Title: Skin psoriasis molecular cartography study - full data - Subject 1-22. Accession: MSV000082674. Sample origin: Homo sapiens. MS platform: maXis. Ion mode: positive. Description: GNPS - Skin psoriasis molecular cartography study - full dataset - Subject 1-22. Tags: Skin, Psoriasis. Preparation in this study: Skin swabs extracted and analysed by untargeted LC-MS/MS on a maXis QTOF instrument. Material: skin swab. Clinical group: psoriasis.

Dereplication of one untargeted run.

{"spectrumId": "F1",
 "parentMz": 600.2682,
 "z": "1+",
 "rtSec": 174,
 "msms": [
  {"mz": 249.1108, "int": 100, "annotation": "C14H17O4+"},
  {"mz": 267.1185, "int": 40, "annotation": "C21H15+"},
  {"mz": 250.1165, "int": 20},
  {"mz": 251.1324, "int": 11},
  {"mz": 189.0905, "int": 11, "annotation": "C12H13O2+"},
  {"mz": 268.1242, "int": 7},
  {"mz": 421.1947, "int": 5},
  {"mz": 543.1523, "int": 5},
  {"mz": 204.0806, "int": 4, "annotation": "C15H10N+"},
  {"mz": 252.1348, "int": 4},
  {"mz": 411.1729, "int": 4},
  {"mz": 459.1219, "int": 4}
]}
Level 3: C28H38O13 | [M+NH4]+ | Lyoniresinol 9'-glucoside or isomer | COc1cc(C2c3c(cc(OC)c(O)c3OC)CC(CO)C2COC2OC(CO)C(O)C(O)C2O)cc(OC)c1O The isomer COc1cc(C2c3c(cc(OC)c(O)c3OC)CC(COC3OC(CO)C(O)C(O)C3O)C2CO)cc(OC)c1O fits about as well. (Lignans, neolignans and related compounds > Lignan glycosides)

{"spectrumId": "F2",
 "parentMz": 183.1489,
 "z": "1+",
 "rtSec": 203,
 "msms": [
  {"mz": 183.1490, "int": 100, "annotation": "C10H19N2O+ precursor"},
  {"mz": 156.1389, "int": 67, "annotation": "C9H18NO+ loss of HCN"},
  {"mz": 157.1391, "int": 4},
  {"mz": 159.9702, "int": 3}
]}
C10H19N2O+; most likely C10H18N2O as [M+H]+. No structure assigned. Confidence 0.99.

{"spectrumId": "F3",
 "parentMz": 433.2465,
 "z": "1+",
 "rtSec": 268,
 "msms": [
  {"mz": 415.2310, "int": 100, "annotation": "C21H35O8+ loss of H2O"},
  {"mz": 227.1292, "int": 99, "annotation": "C12H19O4+"},
  {"mz": 245.1419, "int": 82},
  {"mz": 397.2234, "int": 37, "annotation": "C21H33O7+ loss of 2 H2O"},
  {"mz": 189.1116, "int": 23, "annotation": "C9H17O4+"},
  {"mz": 228.1289, "int": 16},
  {"mz": 416.2375, "int": 14, "annotation": "C21H36O8+•"},
  {"mz": 433.2500, "int": 13},
  {"mz": 398.2206, "int": 12},
  {"mz": 205.0968, "int": 10},
  {"mz": 153.0877, "int": 9},
  {"mz": 261.1435, "int": 8},
  {"mz": 247.1478, "int": 8},
  {"mz": 107.0489, "int": 7, "annotation": "C7H7O+"},
  {"mz": 170.0942, "int": 7},
  {"mz": 229.1383, "int": 7},
  {"mz": 273.2027, "int": 7},
  {"mz": 98.9860, "int": 7},
  {"mz": 360.1070, "int": 7},
  {"mz": 333.1163, "int": 7, "annotation": "C14H21O9+"},
  {"mz": 388.1222, "int": 6},
  {"mz": 187.0360, "int": 6}
]}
Tentative composition C21H37O9+.

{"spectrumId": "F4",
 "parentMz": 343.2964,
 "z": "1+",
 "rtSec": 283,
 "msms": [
  {"mz": 240.2323, "int": 100, "annotation": "C15H30NO+"},
  {"mz": 241.2361, "int": 16},
  {"mz": 343.2951, "int": 15, "annotation": "C19H39N2O3+ precursor"}
]}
The ion is C19H39N2O3+. Class: Carboxylic acids and derivatives. Confidence 1.00.

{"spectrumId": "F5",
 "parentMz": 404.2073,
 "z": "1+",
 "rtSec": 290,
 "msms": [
  {"mz": 387.1772, "int": 100, "annotation": "C22H27O6+ loss of NH3"},
  {"mz": 105.0692, "int": 99, "annotation": "C8H9+"},
  {"mz": 388.1800, "int": 27},
  {"mz": 267.1227, "int": 26, "annotation": "C14H19O5+"},
  {"mz": 121.0658, "int": 25, "annotation": "C8H9O+"},
  {"mz": 147.0659, "int": 18, "annotation": "C6H11O4+"},
  {"mz": 106.0756, "int": 15},
  {"mz": 268.1255, "int": 12},
  {"mz": 263.0880, "int": 8},
  {"mz": 129.0525, "int": 7},
  {"mz": 119.0475, "int": 6},
  {"mz": 265.1092, "int": 6},
  {"mz": 245.0302, "int": 6},
  {"mz": 122.0680, "int": 5},
  {"mz": 229.1233, "int": 5, "annotation": "C15H17O2+"},
  {"mz": 123.0687, "int": 5},
  {"mz": 177.0945, "int": 5},
  {"mz": 239.1336, "int": 5},
  {"mz": 282.1062, "int": 5},
  {"mz": 389.1855, "int": 4},
  {"mz": 303.0920, "int": 4},
  {"mz": 369.1816, "int": 4}
]}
C22H30NO6+; most likely C22H26O6 as [M+NH4]+. No structure assigned. Confidence 0.95.
Possible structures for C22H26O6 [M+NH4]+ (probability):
  Cc1ccc(C2OC3COC(c4ccc(C)cc4)OC3C(C(O)CO)O2)cc1, p=47%
  Cc1cccc(C2OC3COC(c4cccc(C)c4)OC3C(C(O)CO)O2)c1, p=6%
  Cc1ccccc1C1OC2COC(c3ccccc3C)OC2C(C(O)CO)O1, p=5%
  Cc1ccc(C2OCC(C3OC(c4ccc(C)cc4)OC3C(O)CO)O2)cc1, p=4%
  not listed, p=38%

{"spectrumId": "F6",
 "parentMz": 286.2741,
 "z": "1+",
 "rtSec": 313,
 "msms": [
  {"mz": 268.2627, "int": 100, "annotation": "C17H34NO+ loss of H2O"},
  {"mz": 269.2711, "int": 23},
  {"mz": 250.0699, "int": 15},
  {"mz": 250.2578, "int": 14},
  {"mz": 267.2044, "int": 12},
  {"mz": 202.1231, "int": 11},
  {"mz": 197.1967, "int": 10},
  {"mz": 246.0711, "int": 10},
  {"mz": 175.1463, "int": 10},
  {"mz": 239.1305, "int": 10},
  {"mz": 95.0839, "int": 9},
  {"mz": 260.0826, "int": 9},
  {"mz": 236.9615, "int": 8},
  {"mz": 251.2013, "int": 6},
  {"mz": 245.0438, "int": 6}
]}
C17H36NO2+; most likely C17H35NO2 as [M+H]+. No structure assigned. Confidence 0.96.

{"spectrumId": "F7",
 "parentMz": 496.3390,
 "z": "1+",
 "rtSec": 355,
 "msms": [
  {"mz": 496.3409, "int": 100, "annotation": "C24H51NO7P+ precursor"},
  {"mz": 184.0744, "int": 44},
  {"mz": 104.1058, "int": 20, "annotation": "C5H14NO+"},
  {"mz": 478.3312, "int": 7, "annotation": "C24H49NO6P+ loss of H2O"},
  {"mz": 86.0962, "int": 4, "annotation": "C5H12N+"},
  {"mz": 105.1088, "int": 3},
  {"mz": 313.2699, "int": 3},
  {"mz": 185.0778, "int": 3},
  {"mz": 420.2650, "int": 3},
  {"mz": 225.1206, "int": 2},
  {"mz": 479.3591, "int": 2},
  {"mz": 258.1145, "int": 2},
  {"mz": 287.1985, "int": 2},
  {"mz": 393.1512, "int": 2},
  {"mz": 463.3548, "int": 2},
  {"mz": 243.0868, "int": 2}
]}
[M+H]+ of LPC 16:0, C24H50NO7P (rule-based lipid annotation).

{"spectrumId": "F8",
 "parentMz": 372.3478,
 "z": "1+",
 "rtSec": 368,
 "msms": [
  {"mz": 372.3443, "int": 100, "annotation": "C22H46NO3+ precursor"},
  {"mz": 283.2633, "int": 88, "annotation": "C18H35O2+ loss of C4H11NO"},
  {"mz": 284.2687, "int": 15}
]}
The ion is C22H46NO3+. Confidence 0.98.

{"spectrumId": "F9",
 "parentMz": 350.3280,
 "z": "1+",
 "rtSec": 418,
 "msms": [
  {"mz": 333.2991, "int": 100, "annotation": "C19H41O4+ loss of NH3"},
  {"mz": 151.0962, "int": 39, "annotation": "C6H15O4+"},
  {"mz": 133.0861, "int": 22},
  {"mz": 334.2873, "int": 16},
  {"mz": 269.1411, "int": 9},
  {"mz": 125.1305, "int": 4}
]}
C19H44NO4+; most likely C19H40O4 as [M+NH4]+. No structure assigned. Class: Organooxygen compounds. Confidence 0.95.
Possible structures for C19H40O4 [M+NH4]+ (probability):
  2-[2-(2-tridecoxyethoxy)ethoxy]ethanol, CCCCCCCCCCCCCOCCOCCOCCO, p=50%
  2-[2-[2-(11-methyldodecoxy)ethoxy]ethoxy]ethanol, CC(C)CCCCCCCCCCOCCOCCOCCO, p=8%
  not listed, p=42%

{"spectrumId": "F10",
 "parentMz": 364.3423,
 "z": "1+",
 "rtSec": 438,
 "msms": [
  {"mz": 347.3159, "int": 100, "annotation": "C20H43O4+ loss of NH3"},
  {"mz": 151.0968, "int": 45, "annotation": "C6H15O4+"},
  {"mz": 348.3174, "int": 14},
  {"mz": 198.2280, "int": 7},
  {"mz": 180.0196, "int": 7},
  {"mz": 307.3143, "int": 7},
  {"mz": 191.1844, "int": 6},
  {"mz": 89.0572, "int": 6},
  {"mz": 302.2150, "int": 6},
  {"mz": 133.0823, "int": 5},
  {"mz": 241.2526, "int": 5},
  {"mz": 271.1599, "int": 5},
  {"mz": 124.0462, "int": 4}
]}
The ion is C20H46NO4+. Another ion of the same compound would help confirm this. Confidence 0.96.

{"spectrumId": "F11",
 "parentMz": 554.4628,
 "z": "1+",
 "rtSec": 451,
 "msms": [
  {"mz": 554.4614, "int": 100, "annotation": "C29H64NO8+ precursor"},
  {"mz": 537.4359, "int": 48, "annotation": "C29H61O8+ loss of NH3"},
  {"mz": 133.0864, "int": 20},
  {"mz": 538.4441, "int": 18},
  {"mz": 327.2043, "int": 12},
  {"mz": 221.1365, "int": 8},
  {"mz": 89.0608, "int": 8},
  {"mz": 177.1143, "int": 6},
  {"mz": 343.3129, "int": 4},
  {"mz": 328.2084, "int": 4},
  {"mz": 211.2477, "int": 4},
  {"mz": 299.2934, "int": 3, "annotation": "C19H39O2+"},
  {"mz": 256.2690, "int": 2},
  {"mz": 141.1669, "int": 2},
  {"mz": 297.1698, "int": 2},
  {"mz": 317.2419, "int": 2},
  {"mz": 539.4175, "int": 2},
  {"mz": 127.1520, "int": 2},
  {"mz": 539.4600, "int": 2},
  {"mz": 371.1082, "int": 2},
  {"mz": 538.3970, "int": 2}
]}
The ion is C29H64NO8+. Another ion of the same compound would help confirm this. Confidence 0.93.
